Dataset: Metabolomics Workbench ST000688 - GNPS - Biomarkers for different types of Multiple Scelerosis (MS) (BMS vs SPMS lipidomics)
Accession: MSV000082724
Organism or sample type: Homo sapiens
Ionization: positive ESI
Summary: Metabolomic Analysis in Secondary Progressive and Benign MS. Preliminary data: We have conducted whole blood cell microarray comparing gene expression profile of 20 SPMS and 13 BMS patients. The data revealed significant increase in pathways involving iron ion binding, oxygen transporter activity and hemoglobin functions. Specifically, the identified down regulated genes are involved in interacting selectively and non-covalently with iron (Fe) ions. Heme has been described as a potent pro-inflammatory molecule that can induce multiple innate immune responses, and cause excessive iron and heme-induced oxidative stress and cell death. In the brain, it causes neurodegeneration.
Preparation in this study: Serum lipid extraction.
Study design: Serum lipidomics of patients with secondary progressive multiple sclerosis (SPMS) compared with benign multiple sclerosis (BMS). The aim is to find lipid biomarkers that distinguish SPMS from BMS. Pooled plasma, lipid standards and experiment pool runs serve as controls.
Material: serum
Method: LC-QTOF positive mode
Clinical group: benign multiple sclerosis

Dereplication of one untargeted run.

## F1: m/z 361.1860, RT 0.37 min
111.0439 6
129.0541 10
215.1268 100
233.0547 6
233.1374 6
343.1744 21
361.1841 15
Ion C17H29O8+, likely [M+H]+ of C17H28O8; structure open. Estimated probability 0.93.
Chance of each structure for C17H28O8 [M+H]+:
- CC(C)(COC(=O)CCCCC(=O)O)COC(=O)CCCCC(=O)O (0.46)
- 6-[5-(5-carboxypentanoyloxy)pentoxy]-6-oxohexanoic acid, O=C(O)CCCCC(=O)OCCCCCOC(=O)CCCCC(=O)O (0.10)
- 6-[3-(5-carboxypentanoyloxy)pentoxy]-6-oxohexanoic acid, CCC(CCOC(=O)CCCCC(=O)O)OC(=O)CCCCC(=O)O (0.09)
- 6-[2-(5-carboxypentanoyloxy)pentoxy]-6-oxohexanoic acid, CCCC(COC(=O)CCCCC(=O)O)OC(=O)CCCCC(=O)O (0.05)
- 6-[4-(5-carboxypentanoyloxy)pentoxy]-6-oxohexanoic acid, CC(CCCOC(=O)CCCCC(=O)O)OC(=O)CCCCC(=O)O (0.04)
- none of these (0.26)
Peak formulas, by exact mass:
- m/z 111.0439 C6H7O2+
- m/z 129.0541 C6H9O3+
- m/z 215.1268 C11H19O4+
- m/z 233.1374 C11H21O5+
- m/z 343.1744 C17H27O7+ (H2O lost)
- m/z 361.1841 C17H29O8+ (precursor)

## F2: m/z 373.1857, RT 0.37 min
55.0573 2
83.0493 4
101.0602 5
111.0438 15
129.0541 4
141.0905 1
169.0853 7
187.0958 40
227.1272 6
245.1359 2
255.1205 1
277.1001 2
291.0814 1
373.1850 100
Composition C18H29O8+; not identified further. Estimated probability 0.96.
Peak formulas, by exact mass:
- m/z 83.0493 C5H7O+
- m/z 101.0602 C5H9O2+
- m/z 111.0438 C6H7O2+
- m/z 129.0541 C6H9O3+
- m/z 169.0853 C9H13O3+
- m/z 187.0958 C9H15O4+
- m/z 227.1272 C12H19O4+
- m/z 245.1359 C12H21O5+
- m/z 373.1850 C18H29O8+ (precursor)

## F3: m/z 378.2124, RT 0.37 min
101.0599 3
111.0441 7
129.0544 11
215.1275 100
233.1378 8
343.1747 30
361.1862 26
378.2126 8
Ion C17H32NO8+, likely [M+NH4]+ of C17H28O8; structure open. Estimated probability 0.98.
Chance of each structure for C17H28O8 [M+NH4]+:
- CC(C)(COC(=O)CCCCC(=O)O)COC(=O)CCCCC(=O)O (0.48)
- 6-[5-(5-carboxypentanoyloxy)pentoxy]-6-oxohexanoic acid, O=C(O)CCCCC(=O)OCCCCCOC(=O)CCCCC(=O)O (0.11)
- 6-[3-(5-carboxypentanoyloxy)pentoxy]-6-oxohexanoic acid, CCC(CCOC(=O)CCCCC(=O)O)OC(=O)CCCCC(=O)O (0.06)
- 6-[4-(5-carboxypentanoyloxy)pentoxy]-6-oxohexanoic acid, CC(CCCOC(=O)CCCCC(=O)O)OC(=O)CCCCC(=O)O (0.05)
- 6-[2-(5-carboxypentanoyloxy)pentoxy]-6-oxohexanoic acid, CCCC(COC(=O)CCCCC(=O)O)OC(=O)CCCCC(=O)O (0.04)
- none of these (0.26)
Peak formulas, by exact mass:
- m/z 111.0441 C6H7O2+
- m/z 129.0544 C6H9O3+
- m/z 215.1275 C11H19O4+
- m/z 233.1378 C11H21O5+
- m/z 343.1747 C17H27O7+ (H2O + NH3 lost)
- m/z 361.1862 C17H29O8+ (NH3 lost)
- m/z 378.2126 C17H32NO8+ (precursor)

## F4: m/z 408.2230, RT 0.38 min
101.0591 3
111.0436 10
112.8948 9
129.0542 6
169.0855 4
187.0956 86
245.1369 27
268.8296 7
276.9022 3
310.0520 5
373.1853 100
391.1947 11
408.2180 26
Ion C18H34NO9+, likely [M+NH4]+ of C18H30O9; structure open. Estimated probability 0.99.
Chance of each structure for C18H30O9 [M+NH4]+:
- CC(COC(=O)CCCCC(=O)O)OCC(C)OC(=O)CCCCC(=O)O (0.20)
- CC(COCC(C)OC(=O)CCCCC(=O)O)OC(=O)CCCCC(=O)O (in silico) (0.03)
- none of these (0.77)
Peak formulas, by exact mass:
- m/z 111.0436 C6H7O2+
- m/z 129.0542 C6H9O3+
- m/z 169.0855 C9H13O3+
- m/z 187.0956 C9H15O4+
- m/z 245.1369 C12H21O5+
- m/z 373.1853 C18H29O8+ (H2O + NH3 lost)
- m/z 391.1947 C18H31O9+ (NH3 lost)
- m/z 408.2180 C18H34NO9+ (precursor)

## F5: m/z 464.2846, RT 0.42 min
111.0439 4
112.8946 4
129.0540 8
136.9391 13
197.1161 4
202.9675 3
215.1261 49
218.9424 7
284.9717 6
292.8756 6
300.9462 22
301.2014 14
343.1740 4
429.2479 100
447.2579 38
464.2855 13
Composition C22H42NO9+; not identified further. Another ion of the same compound would help confirm this. Estimated probability 0.92.
Peak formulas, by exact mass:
- m/z 129.0540 C6H9O3+
- m/z 215.1261 C11H19O4+
- m/z 301.2014 C16H29O5+
- m/z 429.2479 C22H37O8+ (H2O + NH3 lost)
- m/z 447.2579 C22H39O9+ (NH3 lost)
- m/z 464.2855 C22H42NO9+ (precursor)

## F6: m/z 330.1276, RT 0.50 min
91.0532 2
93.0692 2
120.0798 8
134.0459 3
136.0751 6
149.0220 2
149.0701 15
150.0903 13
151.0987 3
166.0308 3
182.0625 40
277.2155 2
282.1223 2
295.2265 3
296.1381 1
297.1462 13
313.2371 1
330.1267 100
Level 2: Ufiprazole | C17H19N3O2S | [M+H]+ | COc1ccc2[nH]c(SCc3ncc(C)c(OC)c3C)nc2c1.
Peak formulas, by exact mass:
- m/z 91.0532 C7H7+
- m/z 93.0692 C7H9+
- m/z 120.0798 C8H10N+
- m/z 136.0751 C8H10NO+
- m/z 149.0701 C8H9N2O+
- m/z 150.0903 C9H12NO+
- m/z 166.0308 C8H8NOS+
- m/z 182.0625 C9H12NOS+
- m/z 282.1223 C16H16N3O2+ (CH4S lost)
- m/z 296.1381 C17H18N3O2+ (H2S lost)
- m/z 297.1462 C17H19N3O2+•
- m/z 330.1267 C17H20N3O2S+ (precursor)

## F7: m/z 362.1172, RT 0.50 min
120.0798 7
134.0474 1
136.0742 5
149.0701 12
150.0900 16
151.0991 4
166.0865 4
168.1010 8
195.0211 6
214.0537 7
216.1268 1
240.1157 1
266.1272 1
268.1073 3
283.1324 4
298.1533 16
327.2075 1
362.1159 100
Omeprazole sulfone, COc1ccc2nc(S(=O)(=O)Cc3ncc(C)c(OC)c3C)[nH]c2c1; C17H19N3O4S, [M+H]+. No standard was run. Class: Benzimidazoles. Estimated probability 0.93.
Chance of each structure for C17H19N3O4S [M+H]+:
- Omeprazole sulfone, COc1ccc2nc(S(=O)(=O)Cc3ncc(C)c(OC)c3C)[nH]c2c1 (0.93)
- none of these (0.07)
Peak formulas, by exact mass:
- m/z 120.0798 C8H10N+
- m/z 136.0742 C8H10NO+
- m/z 149.0701 C8H9N2O+
- m/z 150.0900 C9H12NO+
- m/z 151.0991 C9H13NO+•
- m/z 166.0865 C9H12NO2+
- m/z 168.1010 C9H14NO2+
- m/z 214.0537 C9H12NO3S+
- m/z 266.1272 C16H16N3O+ (CH4O3S lost)
- m/z 268.1073 C15H14N3O2+ (C2H6O2S lost)
- m/z 283.1324 C16H17N3O2+•
- m/z 298.1533 C17H20N3O2+ (O2S lost)
- m/z 362.1159 C17H20N3O4S+ (precursor)

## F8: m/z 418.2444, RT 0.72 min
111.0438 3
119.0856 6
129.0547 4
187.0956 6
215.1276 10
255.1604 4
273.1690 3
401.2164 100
Ion C20H36NO8+, likely [M+NH4]+ of C20H32O8; structure open. Estimated probability 0.98.
Peak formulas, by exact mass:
- m/z 119.0856 C9H11+
- m/z 187.0956 C9H15O4+
- m/z 215.1276 C11H19O4+
- m/z 401.2164 C20H33O8+ (NH3 lost)

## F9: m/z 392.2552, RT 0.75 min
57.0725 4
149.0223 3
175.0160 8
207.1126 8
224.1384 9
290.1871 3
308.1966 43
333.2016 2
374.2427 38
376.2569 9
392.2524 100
Ion C21H34N3O4+, likely [M+H]+ of C21H33N3O4; structure open. Estimated probability 0.95.
Chance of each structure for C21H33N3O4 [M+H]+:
- CC(C)(C)C(=O)Nc1cc(NC(=O)C(C)(C)C)c(O)c(NC(=O)C(C)(C)C)c1 (in silico) (0.12)
- none of these (0.88)
Peak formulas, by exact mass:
- m/z 149.0223 C8H5O3+
- m/z 207.1126 C11H15N2O2+
- m/z 224.1384 C11H18N3O2+
- m/z 308.1966 C16H26N3O3+ (C5H8O lost)
- m/z 374.2427 C21H32N3O3+ (H2O lost)
- m/z 392.2524 C21H34N3O4+ (precursor)

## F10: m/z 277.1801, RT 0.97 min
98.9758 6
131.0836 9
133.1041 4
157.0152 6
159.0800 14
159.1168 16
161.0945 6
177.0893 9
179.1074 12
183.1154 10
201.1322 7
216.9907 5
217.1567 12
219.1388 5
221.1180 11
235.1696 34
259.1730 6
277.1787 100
Composition C17H25O3+; not identified further. Estimated probability 0.99.
Peak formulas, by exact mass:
- m/z 159.0800 C11H11O+
- m/z 159.1168 C12H15+
- m/z 161.0945 C11H13O+
- m/z 177.0893 C11H13O2+
- m/z 179.1074 C11H15O2+ (C6H10O lost)
- m/z 183.1154 C14H15+ (C3H10O3 lost)
- m/z 217.1567 C15H21O+ (C2H4O2 lost)
- m/z 219.1388 C14H19O2+ (C3H6O lost)
- m/z 221.1180 C13H17O3+ (C4H8 lost)
- m/z 235.1696 C15H23O2+ (C2H2O lost)
- m/z 277.1787 C17H25O3+ (precursor)

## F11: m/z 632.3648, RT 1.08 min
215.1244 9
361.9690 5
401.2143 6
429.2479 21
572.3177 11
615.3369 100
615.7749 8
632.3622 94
Ion C31H54NO12+, likely [M+NH4]+ of C31H50O12; structure open. Estimated probability 0.93.
Peak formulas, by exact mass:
- m/z 401.2143 C20H33O8+
- m/z 429.2479 C22H37O8+
- m/z 572.3177 C29H48O11+•
- m/z 615.3369 C31H51O12+ (NH3 lost)
- m/z 632.3622 C31H54NO12+ (precursor)

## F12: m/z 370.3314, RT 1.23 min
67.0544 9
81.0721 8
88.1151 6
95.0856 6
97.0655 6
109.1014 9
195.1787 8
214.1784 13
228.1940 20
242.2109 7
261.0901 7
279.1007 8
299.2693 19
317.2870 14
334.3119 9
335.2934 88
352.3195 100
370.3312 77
Ion C22H44NO3+, likely [M+H]+ of C22H43NO3; structure open. Estimated probability 0.78.
Peak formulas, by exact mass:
- m/z 67.0544 C5H7+
- m/z 95.0856 C7H11+
- m/z 97.0655 C6H9O+
- m/z 109.1014 C8H13+
- m/z 214.1784 C12H24NO2+
- m/z 228.1940 C13H26NO2+
- m/z 242.2109 C14H28NO2+
- m/z 334.3119 C22H40NO+ (2 H2O lost)
- m/z 335.2934 C22H39O2+ (H2O + NH3 lost)
- m/z 352.3195 C22H42NO2+ (H2O lost)
- m/z 370.3312 C22H44NO3+ (precursor)

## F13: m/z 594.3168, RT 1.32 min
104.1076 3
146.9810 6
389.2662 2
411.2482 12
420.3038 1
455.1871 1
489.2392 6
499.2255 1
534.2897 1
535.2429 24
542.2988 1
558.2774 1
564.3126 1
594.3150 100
Best ion formula, uncertain: C29H50NNaO8P+.
Peak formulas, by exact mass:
- m/z 104.1076 C5H14NO+
- m/z 146.9810 C2H5NaO4P+
- m/z 535.2429 C26H41NaO8P+ (C3H9N lost)
- m/z 594.3150 C29H50NNaO8P+ (precursor)

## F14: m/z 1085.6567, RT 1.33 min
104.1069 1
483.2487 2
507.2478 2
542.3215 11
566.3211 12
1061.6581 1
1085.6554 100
Not annotated.

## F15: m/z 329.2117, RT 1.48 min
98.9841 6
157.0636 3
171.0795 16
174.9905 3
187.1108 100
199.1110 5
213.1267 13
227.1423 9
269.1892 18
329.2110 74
Ion C21H29O3+, likely [M+H]+ of C21H28O3; structure open. Estimated probability 0.96.
Chance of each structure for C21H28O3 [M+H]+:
- methyl 7-oxodehydroabietate, COC(=O)C1(C)CCCC2(C)c3ccc(C(C)C)cc3C(=O)CC12 (0.49)
- COC(=O)C1(C)CCCC2(C)c3cc(O)c(C(C)C)cc3C=CC12 (0.14)
- C=C(C)c1cc(O)cc2c1CCC1C(C)(C(=O)OC)CCCC21C (0.06)
- none of these (0.31)
Peak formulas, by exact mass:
- m/z 171.0795 C12H11O+
- m/z 187.1108 C13H15O+
- m/z 199.1110 C14H15O+
- m/z 213.1267 C15H17O+
- m/z 227.1423 C16H19O+
- m/z 269.1892 C19H25O+ (C2H4O2 lost)
- m/z 329.2110 C21H29O3+ (precursor)

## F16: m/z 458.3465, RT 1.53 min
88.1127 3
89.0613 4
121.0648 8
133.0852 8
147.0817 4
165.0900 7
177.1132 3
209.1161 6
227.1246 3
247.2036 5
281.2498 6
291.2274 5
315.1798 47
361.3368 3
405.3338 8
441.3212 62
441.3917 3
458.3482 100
Ion C25H48NO6+, likely [M+NH4]+ of C25H44O6; structure open. Class: Benzene and substituted derivatives. Estimated probability 0.97.
Chance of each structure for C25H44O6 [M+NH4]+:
- CCCCCCC(C)(C)c1ccc(OCCOCCOCCOCCOCCO)cc1 (0.50)
- CCCCCCCCCc1ccc(OCCOCCOCCOCCOCCO)cc1 (0.06)
- CCC(C)CCC(CC)c1ccc(OCCOCCOCCOCCOCCO)cc1 (0.04)
- CCCCCC(C)(CC)c1ccc(OCCOCCOCCOCCOCCO)cc1 (0.04)
- none of these (0.36)
Peak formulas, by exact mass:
- m/z 121.0648 C8H9O+
- m/z 165.0900 C10H13O2+
- m/z 209.1161 C12H17O3+
- m/z 247.2036 C17H27O+
- m/z 315.1798 C16H27O6+
- m/z 441.3212 C25H45O6+ (NH3 lost)
- m/z 458.3482 C25H48NO6+ (precursor)

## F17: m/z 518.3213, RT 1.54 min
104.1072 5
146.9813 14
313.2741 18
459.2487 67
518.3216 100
Composition C24H50NNaO7P+; not identified further. Estimated probability 1.00.
Peak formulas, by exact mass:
- m/z 104.1072 C5H14NO+
- m/z 146.9813 C2H5NaO4P+
- m/z 313.2741 C19H37O3+
- m/z 459.2487 C21H41NaO7P+ (C3H9N lost)
- m/z 518.3216 C24H50NNaO7P+ (precursor)

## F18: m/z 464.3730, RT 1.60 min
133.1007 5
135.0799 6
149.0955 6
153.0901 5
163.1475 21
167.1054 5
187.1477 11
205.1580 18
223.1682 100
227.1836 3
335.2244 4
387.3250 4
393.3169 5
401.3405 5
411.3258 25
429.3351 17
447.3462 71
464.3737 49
Best ion formula, uncertain: C28H50NO4+. Estimated probability 0.81.
Peak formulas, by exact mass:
- m/z 133.1007 C10H13+
- m/z 135.0799 C9H11O+
- m/z 149.0955 C10H13O+
- m/z 153.0901 C9H13O2+
- m/z 163.1475 C12H19+
- m/z 167.1054 C10H15O2+
- m/z 187.1477 C14H19+
- m/z 205.1580 C14H21O+
- m/z 223.1682 C14H23O2+
- m/z 387.3250 C26H43O2+ (C2H7NO2 lost)
- m/z 393.3169 C28H41O+ (H9NO3 lost)
- m/z 401.3405 C27H45O2+ (CH5NO2 lost)
- m/z 411.3258 C28H43O2+ (2 H2O + NH3 lost)
- m/z 429.3351 C28H45O3+ (H2O + NH3 lost)
- m/z 447.3462 C28H47O4+ (NH3 lost)
- m/z 464.3737 C28H50NO4+ (precursor)

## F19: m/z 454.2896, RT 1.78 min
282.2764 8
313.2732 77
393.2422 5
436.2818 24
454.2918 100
Tentative: LPE 16:0 (C21H44NO7P, [M+H]+).
Peak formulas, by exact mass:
- m/z 282.2764 C18H36NO+
- m/z 313.2732 C19H37O3+
- m/z 454.2918 C21H45NO7P+ (precursor)

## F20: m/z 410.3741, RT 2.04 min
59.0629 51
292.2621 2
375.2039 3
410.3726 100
No confident match or formula.

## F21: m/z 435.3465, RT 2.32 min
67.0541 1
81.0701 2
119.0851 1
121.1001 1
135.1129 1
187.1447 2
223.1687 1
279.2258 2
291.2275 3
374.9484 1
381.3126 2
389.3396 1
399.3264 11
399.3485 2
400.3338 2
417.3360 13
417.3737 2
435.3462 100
Composition C27H47O4+; not identified further. Estimated probability 0.99.
Peak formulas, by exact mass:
- m/z 67.0541 C5H7+
- m/z 81.0701 C6H9+
- m/z 119.0851 C9H11+
- m/z 121.1001 C9H13+
- m/z 223.1687 C14H23O2+
- m/z 381.3126 C27H41O+ (3 H2O lost)
- m/z 389.3396 C26H45O2+ (CH2O2 lost)
- m/z 399.3264 C27H43O2+ (2 H2O lost)
- m/z 400.3338 C27H44O2+•
- m/z 417.3360 C27H45O3+ (H2O lost)
- m/z 435.3462 C27H47O4+ (precursor)

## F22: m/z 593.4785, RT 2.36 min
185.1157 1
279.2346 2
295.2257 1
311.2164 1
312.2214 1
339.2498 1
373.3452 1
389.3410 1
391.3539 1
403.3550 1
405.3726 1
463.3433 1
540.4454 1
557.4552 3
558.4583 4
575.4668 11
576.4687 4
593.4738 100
Composition C36H65O6+; not identified further. Estimated probability 0.94.
Peak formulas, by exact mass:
- m/z 185.1157 C10H17O3+
- m/z 295.2257 C18H31O3+
- m/z 339.2498 C20H35O4+
- m/z 373.3452 C26H45O+
- m/z 389.3410 C26H45O2+
- m/z 391.3539 C26H47O2+
- m/z 403.3550 C27H47O2+
- m/z 405.3726 C27H49O2+
- m/z 463.3433 C28H47O5+
- m/z 557.4552 C36H61O4+ (2 H2O lost)
- m/z 575.4668 C36H63O5+ (H2O lost)
- m/z 593.4738 C36H65O6+ (precursor)

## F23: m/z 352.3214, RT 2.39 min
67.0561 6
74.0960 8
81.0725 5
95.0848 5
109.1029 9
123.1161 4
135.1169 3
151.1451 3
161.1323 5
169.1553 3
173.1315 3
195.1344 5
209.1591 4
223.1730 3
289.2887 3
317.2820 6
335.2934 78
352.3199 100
Composition C22H42NO2+; not identified further. Estimated probability 1.00.
Peak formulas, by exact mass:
- m/z 95.0848 C7H11+
- m/z 123.1161 C9H15+
- m/z 135.1169 C10H15+
- m/z 161.1323 C12H17+
- m/z 317.2820 C22H37O+ (H2O + NH3 lost)
- m/z 335.2934 C22H39O2+ (NH3 lost)
- m/z 352.3199 C22H42NO2+ (precursor)

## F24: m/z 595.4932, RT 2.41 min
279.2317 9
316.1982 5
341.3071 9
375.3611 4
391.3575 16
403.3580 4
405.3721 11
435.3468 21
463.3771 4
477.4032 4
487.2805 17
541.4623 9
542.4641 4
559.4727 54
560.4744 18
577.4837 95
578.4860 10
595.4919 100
Composition C36H67O6+; not identified further. Estimated probability 0.95.
Peak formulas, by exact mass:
- m/z 279.2317 C18H31O2+
- m/z 391.3575 C26H47O2+
- m/z 403.3580 C27H47O2+
- m/z 405.3721 C27H49O2+
- m/z 435.3468 C27H47O4+
- m/z 541.4623 C36H61O3+ (3 H2O lost)
- m/z 559.4727 C36H63O4+ (2 H2O lost)
- m/z 577.4837 C36H65O5+ (H2O lost)
- m/z 595.4919 C36H67O6+ (precursor)

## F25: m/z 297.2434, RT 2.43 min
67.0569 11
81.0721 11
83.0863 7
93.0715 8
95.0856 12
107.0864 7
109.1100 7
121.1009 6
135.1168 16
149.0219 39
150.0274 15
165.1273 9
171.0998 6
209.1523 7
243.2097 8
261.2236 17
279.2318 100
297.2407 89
Composition C18H33O3+; not identified further. Estimated probability 1.00.
Peak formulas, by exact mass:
- m/z 83.0863 C6H11+
- m/z 95.0856 C7H11+
- m/z 107.0864 C8H11+
- m/z 121.1009 C9H13+
- m/z 135.1168 C10H15+
- m/z 165.1273 C11H17O+
- m/z 209.1523 C13H21O2+ (C5H12O lost)
- m/z 243.2097 C18H27+ (3 H2O lost)
- m/z 279.2318 C18H31O2+ (H2O lost)
- m/z 297.2407 C18H33O3+ (precursor)

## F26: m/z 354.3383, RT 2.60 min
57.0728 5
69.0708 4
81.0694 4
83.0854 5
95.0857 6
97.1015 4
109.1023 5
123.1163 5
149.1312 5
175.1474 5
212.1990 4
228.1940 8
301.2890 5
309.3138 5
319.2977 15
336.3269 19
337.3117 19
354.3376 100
Composition C22H44NO2+; not identified further. Estimated probability 1.00.
Peak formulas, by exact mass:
- m/z 69.0708 C5H9+
- m/z 81.0694 C6H9+
- m/z 83.0854 C6H11+
- m/z 95.0857 C7H11+
- m/z 97.1015 C7H13+
- m/z 123.1163 C9H15+
- m/z 149.1312 C11H17+
- m/z 175.1474 C13H19+
- m/z 212.1990 C13H26NO+
- m/z 228.1940 C13H26NO2+
- m/z 301.2890 C22H37+ (2 H2O + NH3 lost)
- m/z 309.3138 C21H41O+ (CH3NO lost)
- m/z 319.2977 C22H39O+ (H2O + NH3 lost)
- m/z 336.3269 C22H42NO+ (H2O lost)
- m/z 337.3117 C22H41O2+ (NH3 lost)
- m/z 354.3376 C22H44NO2+ (precursor)

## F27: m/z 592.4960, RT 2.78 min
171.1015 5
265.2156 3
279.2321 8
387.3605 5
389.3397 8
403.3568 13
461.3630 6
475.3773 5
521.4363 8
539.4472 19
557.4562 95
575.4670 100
Ion C36H66NO5+, likely [M+NH4]+ of C36H62O5; structure open. Estimated probability 0.92.
Peak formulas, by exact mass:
- m/z 171.1015 C9H15O3+
- m/z 279.2321 C18H31O2+
- m/z 387.3605 C27H47O+
- m/z 389.3397 C26H45O2+
- m/z 403.3568 C27H47O2+
- m/z 461.3630 C29H49O4+
- m/z 475.3773 C30H51O4+
- m/z 521.4363 C36H57O2+ (H9NO3 lost)
- m/z 539.4472 C36H59O3+ (2 H2O + NH3 lost)
- m/z 557.4562 C36H61O4+ (H2O + NH3 lost)
- m/z 575.4670 C36H63O5+ (NH3 lost)

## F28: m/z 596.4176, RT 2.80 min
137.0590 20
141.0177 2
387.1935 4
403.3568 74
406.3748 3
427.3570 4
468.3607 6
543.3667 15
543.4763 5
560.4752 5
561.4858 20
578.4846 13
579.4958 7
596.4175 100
Ion C33H58NO8+, likely [M+NH4]+ of C33H54O8; structure open. Estimated probability 0.97.
Peak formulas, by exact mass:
- m/z 137.0590 C8H9O2+
- m/z 403.3568 C27H47O2+
- m/z 427.3570 C29H47O2+
- m/z 543.3667 C33H51O6+ (2 H2O + NH3 lost)
- m/z 596.4175 C33H58NO8+ (precursor)

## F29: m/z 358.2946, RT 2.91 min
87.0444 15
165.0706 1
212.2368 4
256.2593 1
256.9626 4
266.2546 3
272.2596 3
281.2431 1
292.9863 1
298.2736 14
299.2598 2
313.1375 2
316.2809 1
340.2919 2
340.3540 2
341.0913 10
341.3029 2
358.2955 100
Composition C20H40NO4+; not identified further. Estimated probability 0.99.
Peak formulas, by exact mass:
- m/z 87.0444 C4H7O2+
- m/z 212.2368 C14H30N+
- m/z 272.2596 C16H34NO2+ (C4H6O2 lost)
- m/z 298.2736 C18H36NO2+ (C2H4O2 lost)
- m/z 358.2955 C20H40NO4+ (precursor)
